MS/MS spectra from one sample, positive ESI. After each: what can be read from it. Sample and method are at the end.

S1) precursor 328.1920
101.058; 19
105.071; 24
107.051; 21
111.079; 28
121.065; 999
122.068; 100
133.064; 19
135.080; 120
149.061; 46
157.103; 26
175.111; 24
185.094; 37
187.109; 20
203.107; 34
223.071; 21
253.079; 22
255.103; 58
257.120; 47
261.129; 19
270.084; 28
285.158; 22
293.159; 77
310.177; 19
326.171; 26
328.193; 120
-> Ion formula C20H26NO3+; adduct and structure open. Retention time: 4.2 min.
Fragment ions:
- 121.065 C8H9O+
- 135.080 C9H11O+ loss of C11H15NO2
- 149.061 C9H9O2+ loss of C11H17NO
- 255.103 C16H15O3+ loss of C4H11N
- 257.120 C16H17O3+ loss of C4H9N
- 328.193 C20H26NO3+ precursor

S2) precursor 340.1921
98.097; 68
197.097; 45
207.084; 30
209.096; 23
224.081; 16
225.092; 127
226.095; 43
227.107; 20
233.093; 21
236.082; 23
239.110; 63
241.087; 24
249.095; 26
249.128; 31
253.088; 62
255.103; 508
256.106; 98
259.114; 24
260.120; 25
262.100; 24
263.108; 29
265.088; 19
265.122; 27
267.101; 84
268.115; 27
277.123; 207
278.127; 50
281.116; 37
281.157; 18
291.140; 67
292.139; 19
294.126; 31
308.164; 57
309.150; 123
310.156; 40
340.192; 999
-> Ion formula C21H26NO3+; adduct and structure open. Retention time: 4.1 min.
Fragment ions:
- 98.097 C6H12N+
- 197.097 C14H13O+ loss of C7H13NO2
- 209.096 C15H13O+ loss of C6H13NO2
- 225.092 C15H13O2+ loss of C6H13NO
- 239.110 C16H15O2+ loss of C5H11NO
- 241.087 C15H13O3+ loss of C6H13N
- 249.128 C18H17O+ loss of C3H9NO2
- 253.088 C16H13O3+ loss of C5H13N
- 255.103 C16H15O3+ loss of C5H11N
- 259.114 C19H15O+ loss of C2H11NO2
- 263.108 C18H15O2+ loss of C3H11NO
- 265.122 C18H17O2+ loss of C3H9NO
- 267.101 C17H15O3+ loss of C4H11N
- 277.123 C19H17O2+ loss of C2H9NO
- 281.116 C18H17O3+ loss of C3H9N
- 291.140 C20H19O2+ loss of CH7NO
- 308.164 C20H22NO2+ loss of CH4O
- 309.150 C20H21O3+ loss of CH5N
- 340.192 C21H26NO3+ precursor

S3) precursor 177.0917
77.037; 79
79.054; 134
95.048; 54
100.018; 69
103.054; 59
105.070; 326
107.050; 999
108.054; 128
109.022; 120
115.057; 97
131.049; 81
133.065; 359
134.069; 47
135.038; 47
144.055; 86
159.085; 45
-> Ion formula C11H13O2+; adduct and structure open. Retention time: 3.9 min.
Fragment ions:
- 79.054 C6H7+ loss of C5H6O2
- 103.054 C8H7+ loss of C3H6O2
- 105.070 C8H9+ loss of C3H4O2
- 107.050 C7H7O+ loss of C4H6O
- 131.049 C9H7O+ loss of C2H6O
- 133.065 C9H9O+ loss of C2H4O

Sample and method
Source: Ceratotherium simum simum
Acquired on: maXis
Preparation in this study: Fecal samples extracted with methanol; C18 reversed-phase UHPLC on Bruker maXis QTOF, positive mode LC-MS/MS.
Material: feces
Method: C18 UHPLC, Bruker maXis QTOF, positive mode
Extract: methanol
Project: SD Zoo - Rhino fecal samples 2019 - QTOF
